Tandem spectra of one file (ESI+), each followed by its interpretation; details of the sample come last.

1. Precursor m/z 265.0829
{"55.055","37"[C4H7+] "67.055","3" "81.071","4" "83.086","34"[C6H11+] "95.086","5"[C7H11+] "105.070","3" "119.086","3" "165.978","100"[C7H4NS2+ loss of C6H13N] "183.005","64"[C7H7N2S2+ loss of C6H10] "195.117","3" "207.005","10"[C9H7N2S2+ loss of C4H10] "209.133","5" "223.148","7" "265.083","96"[C13H17N2S2+ precursor]}
Assignment: C13H16N2S2, seen as [M+H]+; assigned to N-Cyclohexyl-2-benzothiazolesulfenamide, c1ccc2sc(SNC3CCCCC3)nc2c1. Estimated probability 1.00. Energy setting: 27.5.
Possible structures for C13H16N2S2 [M+H]+ (probability): N-Cyclohexyl-2-benzothiazolesulfenamide, c1ccc2sc(SNC3CCCCC3)nc2c1, p=1.00; something else, p=0.00

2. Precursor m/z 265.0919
{"57.034","25"[C3H5O+] "69.034","100"[C4H5O+] "81.034","17"[C5H5O+] "85.029","51"[C4H5O2+] "87.045","44"[C4H7O2+] "97.029","59"[C5H5O2+] "99.045","17"[C5H7O2+] "115.039","58"[C5H7O3+] "117.055","11"[C5H9O3+] "127.039","15"[C6H7O3+] "133.050","56"[C5H9O4+] "149.044","8"[C5H9O5+] "157.050","15"[C7H9O4+] "229.070","19"[C10H13O6+ loss of 2 H2O]}
Assignment: The ion is C10H17O8+. Estimated probability 1.00. Energy setting: 27.5.

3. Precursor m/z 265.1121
{"56.966","5" "69.034","2" "81.045","11"[C4H5N2+] "85.029","3" "97.029","2" "98.976","4" "116.986","3" "122.072","100"[C6H8N3+] "134.997","2" "144.048","25"[C6H10NOS+] "155.046","3" "177.007","2" "201.007","2" "265.113","2"[C12H17N4OS+ precursor]}
Assignment: The ion is C12H17N4OS+. Likely class: Diazines. Estimated probability 1.00. Energy setting: 27.5.

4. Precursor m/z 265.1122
{"56.966","4" "69.034","2" "73.029","1" "81.045","12"[C4H5N2+] "85.029","4" "97.029","3" "98.976","2" "116.986","2" "122.072","100"[C6H8N3+] "134.997","2" "144.048","27"[C6H10NOS+] "163.027","2" "184.049","2" "205.055","2"}
Assignment: The ion is C12H17N4OS+. Likely class: Diazines. Estimated probability 1.00. Energy setting: 27.5.

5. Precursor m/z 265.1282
{"57.034","4"[C3H5O+] "57.071","100"[C4H9+] "67.055","4" "69.034","12"[C4H5O+] "81.034","61"[C5H5O+] "85.029","11"[C4H5O2+] "85.065","74"[C5H9O+] "99.045","6"[C5H7O2+] "103.076","4"[C5H11O2+] "109.029","54"[C6H5O2+] "122.071","41" "127.039","9"[C6H7O3+] "144.048","11" "247.115","8"}
Assignment: C11H21O7+; most likely C11H20O7 as [M+H]+. No structure assigned. Estimated probability 0.97. Energy setting: 27.5.
Possible structures for C11H20O7 [M+H]+ (probability): CC(C)CC(=O)OC1C(O)C(O)C(O)C(O)C1O (in silico), p=0.07; CCC(C)C(=O)OC1C(O)C(O)C(O)C(O)C1O (in silico), p=0.05; something else, p=0.88

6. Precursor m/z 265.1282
{"53.039","5"[C4H5+] "57.034","3" "57.071","100"[C4H9+] "69.034","4" "71.050","3" "81.034","75"[C5H5O+] "85.029","9"[C4H5O2+] "85.065","62"[C5H9O+] "99.045","6"[C5H7O2+] "103.076","6"[C5H11O2+] "109.029","83"[C6H5O2+] "127.039","9"[C6H7O3+] "247.117","9" "265.127","5"[C11H21O7+ precursor]}
Assignment: C11H21O7+; most likely C11H20O7 as [M+H]+. No structure assigned. Likely class: Organooxygen compounds. Estimated probability 0.99. Energy setting: 27.5.
Possible structures for C11H20O7 [M+H]+ (probability): CC(C)CC(=O)OC1C(O)C(O)C(O)C(O)C1O (in silico), p=0.07; CCC(C)C(=O)OC1C(O)C(O)C(O)C(O)C1O (in silico), p=0.05; something else, p=0.88

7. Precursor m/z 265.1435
{"91.055","50"[C7H7+] "93.070","43"[C7H9+] "105.070","69"[C8H9+] "119.086","79"[C9H11+] "131.086","48"[C10H11+] "135.081","78"[C9H11O+] "147.080","46"[C10H11O+] "159.081","43"[C11H11O+] "159.117","44"[C12H15+] "175.075","63"[C11H11O2+ loss of C4H10O2] "187.112","46"[C13H15O+ loss of C2H6O3] "203.106","53"[C13H15O2+ loss of C2H6O2] "247.133","61"[C15H19O3+ loss of H2O] "265.143","100"[C15H21O4+ precursor]}
Assignment: The ion is C15H21O4+. Estimated probability 1.00. Energy setting: 27.5.

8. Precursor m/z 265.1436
{"81.071","79"[C6H9+] "83.050","47"[C5H7O+] "93.070","38"[C7H9+] "95.086","56"[C7H11+] "107.086","46"[C8H11+] "135.081","84"[C9H11O+] "145.065","46"[C10H9O+] "163.076","55"[C10H11O2+] "173.060","59" "187.112","52"[C13H15O+ loss of C2H6O3] "201.128","53"[C14H17O+ loss of CH2O2 + H2O] "205.086","56"[C12H13O3+ loss of C3H8O] "229.122","59"[C15H17O2+ loss of 2 H2O] "247.133","100"[C15H19O3+ loss of H2O]}
Assignment: C15H21O4+; most likely C15H20O4 as [M+H]+. No structure assigned. Estimated probability 0.84. Energy setting: 27.5.

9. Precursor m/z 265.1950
{"181.101","10"[C14H13+ loss of C6H12] "183.117","6"[C14H15+ loss of C6H10] "193.101","7"[C15H13+ loss of C5H12] "194.109","6"[C15H14+•] "195.117","23"[C15H15+ loss of C5H10] "197.133","14"[C15H17+ loss of C5H8] "207.117","6"[C16H15+ loss of C4H10] "209.133","32"[C16H17+ loss of C4H8] "221.132","6"[C17H17+ loss of C3H8] "223.148","20"[C17H19+ loss of C3H6] "235.148","6"[C18H19+ loss of C2H6] "237.164","7"[C18H21+ loss of C2H4] "250.172","7"[C19H22+•] "265.195","100"[C20H25+ precursor]}
Assignment: The ion is C20H25+. Estimated probability 0.99. Energy setting: 27.5.

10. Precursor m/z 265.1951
{"95.086","10"[C7H11+] "157.101","13"[C12H13+] "169.101","8"[C13H13+ loss of C7H12] "171.117","9"[C13H15+ loss of C7H10] "181.101","16"[C14H13+ loss of C6H12] "183.117","9"[C14H15+ loss of C6H10] "193.101","8"[C15H13+ loss of C5H12] "194.109","10"[C15H14+•] "195.117","24"[C15H15+ loss of C5H10] "208.125","10"[C16H16+•] "209.133","35"[C16H17+ loss of C4H8] "223.148","25"[C17H19+ loss of C3H6] "250.172","8"[C19H22+•] "265.195","100"[C20H25+ precursor]}
Assignment: The ion is C20H25+. Estimated probability 0.99. Energy setting: 27.5.

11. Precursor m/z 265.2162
{"55.055","11"[C4H7+] "67.055","38"[C5H7+] "69.071","13"[C5H9+] "79.055","14"[C6H7+] "81.034","8"[C5H5O+] "81.071","23"[C6H9+] "83.050","6"[C5H7O+] "91.055","9"[C7H7+] "93.070","15"[C7H9+] "95.086","100"[C7H11+] "107.086","8"[C8H11+] "109.101","9"[C8H13+] "159.102","26" "265.217","46"[C17H29O2+ precursor]}
Assignment: The ion is C17H29O2+. Estimated probability 1.00. Energy setting: 27.5.

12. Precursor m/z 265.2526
{"55.055","77"[C4H7+] "57.071","19"[C4H9+] "67.055","19"[C5H7+] "69.071","100"[C5H9+] "81.071","67"[C6H9+] "83.086","54"[C6H11+] "93.070","31"[C7H9+] "95.086","66"[C7H11+] "97.102","52"[C7H13+] "107.086","32"[C8H11+] "109.102","38"[C8H13+] "121.101","24"[C9H13+] "123.117","19"[C9H15+] "265.253","79"[C18H33O+ precursor]}
Assignment: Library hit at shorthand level: FA 18:1 | C18H34O2 | [M+H-H2O]+. The chain is known only by its carbons and double bonds. Energy setting: 27.5.

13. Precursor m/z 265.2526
{"55.055","41"[C4H7+] "67.055","29"[C5H7+] "69.071","57"[C5H9+] "81.071","77"[C6H9+] "83.086","39"[C6H11+] "93.070","27"[C7H9+] "95.086","100"[C7H11+] "97.102","29"[C7H13+] "107.086","22"[C8H11+] "109.102","52"[C8H13+] "121.101","35"[C9H13+] "123.117","24"[C9H15+] "247.242","25"[C18H31+ loss of H2O] "265.253","30"[C18H33O+ precursor]}
Assignment: C18H33O+; most likely C18H34O2 as [M+H-H2O]+. No structure assigned. Estimated probability 0.92. Energy setting: 27.5.

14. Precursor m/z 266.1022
{"59.050","1" "60.045","12"[C2H6NO+] "70.029","2" "88.040","56"[C3H6NO2+] "91.055","83"[C7H7+] "102.055","100"[C4H8NO2+] "130.050","3" "146.060","3" "148.060","68"[C5H10NO4+] "206.082","4" "220.097","13"[C12H14NO3+ loss of CH2O2] "234.077","3" "248.091","3" "266.102","4"[C13H16NO5+ precursor]}
Assignment: C13H16NO5+; most likely C13H15NO5 as [M+H]+. No structure assigned. Likely class: Carboxylic acids and derivatives. Estimated probability 0.99. Energy setting: 27.5.

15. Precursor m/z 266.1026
{"56.966","2" "74.061","1" "85.029","1" "91.055","4" "93.071","11"[C7H9+] "95.050","2" "103.055","7"[C8H7+] "121.065","100"[C8H9O+] "146.060","1" "147.045","2" "201.007","1" "202.087","25"[C12H12NO2+ loss of CH2O2 + H2O] "248.092","15"[C13H14NO4+ loss of H2O] "266.103","3"[C13H16NO5+ precursor]}
Assignment: C13H16NO5+; most likely C13H15NO5 as [M+H]+. No structure assigned. Estimated probability 0.91. Energy setting: 27.5.
Possible structures for C13H15NO5 [M+H]+ (probability): O=C(O)CCC(=O)C(=O)NCCc1ccc(O)cc1 (in silico), p=0.07; O=C(CCC(=O)C(=O)O)NCCc1ccc(O)cc1 (in silico), p=0.03; something else, p=0.90

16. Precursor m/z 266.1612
{"61.029","1" "69.985","1" "71.050","2" "81.034","1" "81.071","4" "91.055","1" "94.040","1" "119.035","2" "136.062","100"[C5H6N5+] "137.045","2" "147.044","2" "177.055","2" "234.135","19"[C11H16N5O+ loss of CH4O] "266.161","65"[C12H20N5O2+ precursor]}
Assignment: C12H20N5O2+; most likely C12H19N5O2 as [M+H]+. No structure assigned. Estimated probability 0.99. Energy setting: 27.5.

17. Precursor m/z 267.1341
{"56.050","17"[C3H6N+] "74.061","100"[C3H8NO+] "81.070","4" "84.045","3"[C4H6NO+] "85.029","4" "87.081","4" "95.086","4" "120.081","52"[C8H10N+] "121.065","4" "147.045","6" "166.087","42"[C9H12NO2+] "221.129","9"[C12H17N2O2+ loss of CH2O2] "249.124","4"[C13H17N2O3+ loss of H2O] "267.135","19"[C13H19N2O4+ precursor]}
Assignment: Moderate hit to H-Thr-Phe-OH, CC(O)C(N)C(=O)NC(Cc1ccccc1)C(=O)O; C13H18N2O4 as [M+H]+. The formula is firmer than the structure. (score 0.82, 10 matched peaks). Energy setting: 27.5.

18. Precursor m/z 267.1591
{"57.034","22"[C3H5O+] "67.055","12"[C5H7+] "79.055","10"[C6H7+] "81.034","100"[C5H5O+] "81.071","14"[C6H9+] "83.086","18"[C6H11+] "91.055","15"[C7H7+] "95.050","23"[C6H7O+] "105.070","15"[C8H9+] "119.086","12"[C9H11+] "157.101","9"[C12H13+] "175.112","10"[C12H15O+ loss of C3H8O3] "193.122","23"[C12H17O2+ loss of C3H6O2] "267.159","69"[C15H23O4+ precursor]}
Assignment: The ion is C15H23O4+. Estimated probability 0.99. Energy setting: 27.5.

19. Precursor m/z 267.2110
{"95.086","10"[C7H11+] "109.102","9"[C8H13+] "119.086","10"[C9H11+] "157.101","9"[C12H13+] "159.117","10"[C12H15+] "169.102","15"[C13H13+ loss of C7H14] "171.117","16"[C13H15+ loss of C7H12] "173.133","9"[C13H17+ loss of C7H10] "183.117","20"[C14H15+ loss of C6H12] "185.133","11"[C14H17+ loss of C6H10] "197.133","24"[C15H17+ loss of C5H10] "211.148","26"[C16H19+ loss of C4H8] "225.164","12"[C17H21+ loss of C3H6] "267.211","100"[C20H27+ precursor]}
Assignment: The ion is C20H27+. Estimated probability 1.00. Energy setting: 27.5.

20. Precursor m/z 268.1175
{"55.055","3"[C4H7+] "69.071","24"[C5H9+] "81.034","3"[C5H5O+] "111.032","4" "122.073","3" "126.055","20"[C6H8NO2+] "136.062","17"[C4H10NO4+] "138.055","3"[C7H8NO2+] "154.050","34"[C7H8NO3+] "166.050","8"[C8H8NO3+] "194.118","4"[C11H16NO2+ loss of C2H2O3] "222.112","46"[C12H16NO3+ loss of CH2O2] "240.123","2"[C12H18NO4+ loss of CO] "268.118","100"[C13H18NO5+ precursor]}
Assignment: C13H18NO5+; most likely C13H17NO5 as [M+H]+. No structure assigned. Estimated probability 0.96. Energy setting: 27.5.

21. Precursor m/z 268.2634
{"55.055","4"[C4H7+] "58.065","5"[C3H8N+] "67.055","11"[C5H7+] "69.071","3" "79.055","4" "81.071","10"[C6H9+] "93.070","4"[C7H9+] "95.086","6"[C7H11+] "107.086","3" "109.101","2" "121.101","3" "135.117","2" "250.253","100"[C17H32N+ loss of H2O] "268.263","16"[C17H34NO+ precursor]}
Assignment: The ion is C17H34NO+. Estimated probability 1.00. Energy setting: 27.5.

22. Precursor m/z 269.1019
{"81.070","6"[C6H9+] "91.055","6"[C7H7+] "95.086","6"[C7H11+] "103.055","7"[C8H7+] "107.086","5"[C8H11+] "121.065","15"[C8H9O+] "131.050","12"[C9H7O+] "149.060","23"[C9H9O2+] "159.045","8"[C10H7O2+] "167.070","39"[C9H11O3+] "177.055","100"[C10H9O3+ loss of C3H8O3] "209.081","24"[C11H13O4+ loss of C2H4O2] "223.096","5"[C12H15O4+ loss of CH2O2] "227.092","13"[C11H15O5+ loss of C2H2O]}
Assignment: C13H17O6+; most likely C13H16O6 as [M+H]+. No structure assigned. Estimated probability 0.93. Energy setting: 27.5.

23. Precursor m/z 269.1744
{"55.055","22"[C4H7+] "57.034","28"[C3H5O+] "67.055","75"[C5H7+] "69.071","32"[C5H9+] "79.055","39"[C6H7+] "81.070","100"[C6H9+] "91.055","27"[C7H7+] "93.070","63"[C7H9+] "95.086","32"[C7H11+] "107.086","38"[C8H11+] "121.101","24"[C9H13+] "149.132","45"[C11H17+] "159.117","30"[C12H15+] "269.174","80"[C15H25O4+ precursor]}
Assignment: The ion is C15H25O4+. Estimated probability 1.00. Energy setting: 27.5.

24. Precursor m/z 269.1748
{"67.055","37"[C5H7+] "79.055","35"[C6H7+] "81.071","100"[C6H9+] "93.071","62"[C7H9+] "95.086","50"[C7H11+] "105.070","53"[C8H9+] "107.086","51"[C8H11+] "119.086","48"[C9H11+] "121.102","35"[C9H13+] "135.117","56"[C10H15+] "221.154","45" "233.154","48"[C15H21O2+ loss of 2 H2O] "251.163","42" "269.175","53"[C15H25O4+ precursor]}
Assignment: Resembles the [M+H-H2O]+ spectrum of FA 18:2;O3 (m/z 311.2217); the precursor differs by -C3H6. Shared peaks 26, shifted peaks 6. That gives C15H25O4+. The formula is firmer than the structure. Energy setting: 27.5.

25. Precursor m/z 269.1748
{"69.034","45"[C4H5O+] "79.055","41"[C6H7+] "81.071","100"[C6H9+] "93.071","78"[C7H9+] "95.086","72"[C7H11+] "97.029","42" "105.070","44"[C8H9+] "107.086","61"[C8H11+] "119.086","49"[C9H11+] "121.102","42"[C9H13+] "135.117","66"[C10H15+] "233.154","48"[C15H21O2+ loss of 2 H2O] "251.165","50"[C15H23O3+ loss of H2O] "269.174","84"[C15H25O4+ precursor]}
Assignment: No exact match. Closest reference: FA 18:2;O3 ([M+H-H2O]+ 311.2217), shifted by -42.0470 (-C3H6). 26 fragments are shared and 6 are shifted. Ion formula C15H25O4+. The scaffold is a hypothesis. Energy setting: 27.5.

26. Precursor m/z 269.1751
{"67.055","21"[C5H7+] "69.071","23"[C5H9+] "79.055","29"[C6H7+] "81.071","51"[C6H9+] "85.065","77"[C5H9O+] "93.070","66"[C7H9+] "95.086","43"[C7H11+] "107.086","31"[C8H11+] "121.101","52"[C9H13+] "143.070","21"[C7H11O3+] "149.133","28"[C11H17+] "159.117","19"[C12H15+] "177.128","25"[C12H17O+ loss of C3H8O3] "269.175","100"[C15H25O4+ precursor]}
Assignment: The ion is C15H25O4+. Estimated probability 1.00. Energy setting: 27.5.

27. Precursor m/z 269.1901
{"67.055","36"[C5H7+] "95.086","50"[C7H11+] "105.070","42"[C8H9+] "107.086","36"[C8H11+] "119.086","53"[C9H11+] "131.086","42"[C10H11+] "133.101","45"[C10H13+] "145.101","46"[C11H13+] "157.101","38"[C12H13+] "171.117","48"[C13H15+ loss of C6H10O] "173.133","41"[C13H17+ loss of C6H8O] "175.028","44" "185.133","47"[C14H17+ loss of C5H8O] "269.190","100"[C19H25O+ precursor]}
Assignment: The ion is C19H25O+. Estimated probability 1.00. Energy setting: 27.5.

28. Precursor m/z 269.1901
{"67.055","12"[C5H7+] "81.071","12"[C6H9+] "93.071","9"[C7H9+] "95.086","29"[C7H11+] "105.070","9"[C8H9+] "119.086","8"[C9H11+] "123.081","21"[C8H11O+] "145.101","11"[C11H13+] "157.101","11"[C12H13+] "159.117","9"[C12H15+] "171.117","10"[C13H15+ loss of C6H10O] "195.117","8"[C15H15+ loss of C4H10O] "251.180","11"[C19H23+ loss of H2O] "269.190","100"[C19H25O+ precursor]}
Assignment: The ion is C19H25O+. Estimated probability 1.00. Energy setting: 27.5.

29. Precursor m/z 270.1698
{"67.055","60"[C5H7+] "69.071","20"[C5H9+] "76.040","100"[C2H6NO2+] "79.055","31"[C6H7+] "81.071","86"[C6H9+] "91.055","24"[C7H7+] "93.070","54"[C7H9+] "95.086","20"[C7H11+] "107.086","26"[C8H11+] "133.101","21"[C10H13+] "149.132","39"[C11H17+] "159.117","26"[C12H15+] "195.138","45"[C12H19O2+ loss of C2H5NO2] "270.170","19"[C14H24NO4+ precursor]}
Assignment: The ion is C14H24NO4+. Estimated probability 1.00. Energy setting: 27.5.

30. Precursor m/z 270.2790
{"55.055","7"[C4H7+] "58.066","8"[C3H8N+] "67.055","11"[C5H7+] "69.071","8"[C5H9+] "81.071","11"[C6H9+] "83.086","3"[C6H11+] "95.086","11"[C7H11+] "97.102","1"[C7H13+] "98.097","9"[C6H12N+] "109.102","5"[C8H13+] "205.160","2" "235.169","2" "252.269","24"[C17H34N+ loss of H2O] "270.279","100"[C17H36NO+ precursor]}
Assignment: C17H36NO+; most likely C17H35NO as [M+H]+. No structure assigned. Estimated probability 0.92. Energy setting: 27.5.

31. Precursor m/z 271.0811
{"53.039","10" "69.034","19"[C4H5O+] "71.050","5" "73.029","11" "81.034","33"[C5H5O+] "81.071","3" "85.029","10"[C4H5O2+] "97.029","13"[C5H5O2+] "99.045","29"[C5H7O2+] "103.039","5" "109.029","100"[C6H5O2+] "127.039","51"[C6H7O3+] "145.050","3"[C6H9O4+] "271.084","4"[C12H15O7+ precursor]}
Assignment: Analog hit: 4,6-O-Benzylidene-D-glucopyranose | OC1OC2COC(c3ccccc3)OC2C(O)C1O | [M+H]+ | delta +1.9793 | +O -CH2. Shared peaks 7, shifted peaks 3. So [M+H]+ of C12H14O7. The formula is firmer than the structure. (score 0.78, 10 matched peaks). Energy setting: 27.5.

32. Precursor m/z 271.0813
{"53.039","11"[C4H5+] "67.055","8"[C5H7+] "69.034","31"[C4H5O+] "71.050","14"[C4H7O+] "73.029","10"[C3H5O2+] "81.034","36"[C5H5O+] "81.071","9"[C6H9+] "85.029","20"[C4H5O2+] "93.070","8"[C7H9+] "97.029","15"[C5H5O2+] "99.045","35"[C5H7O2+] "107.086","8"[C8H11+] "109.029","100"[C6H5O2+] "127.039","66"[C6H7O3+]}
Assignment: The ion is C12H15O7+. Estimated probability 0.99. Energy setting: 27.5.

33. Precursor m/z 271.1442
{"108.081","14"[C7H10N+] "197.084","12"[C13H11NO+•] "198.128","7"[C14H16N+ loss of C2H3NO2] "199.086","11"[C12H11N2O+ loss of C4H8O] "211.099","20"[C14H13NO+•] "213.102","15"[C13H13N2O+ loss of C3H6O] "226.123","42"[C15H16NO+ loss of CH3NO] "227.118","15"[C14H15N2O+ loss of C2H4O] "228.126","29"[C14H16N2O+•] "243.149","26"[C15H19N2O+ loss of CO] "253.133","6"[C16H17N2O+ loss of H2O] "255.113","9"[C15H15N2O2+ loss of CH4] "256.121","15"[C15H16N2O2+•] "271.144","100"[C16H19N2O2+ precursor]}
Assignment: C16H19N2O2+; most likely C16H18N2O2 as [M+H]+. No structure assigned. Estimated probability 0.96. Energy setting: 27.5.

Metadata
Study organism: Solidago canadensis
MS platform: Q Exactive
Study: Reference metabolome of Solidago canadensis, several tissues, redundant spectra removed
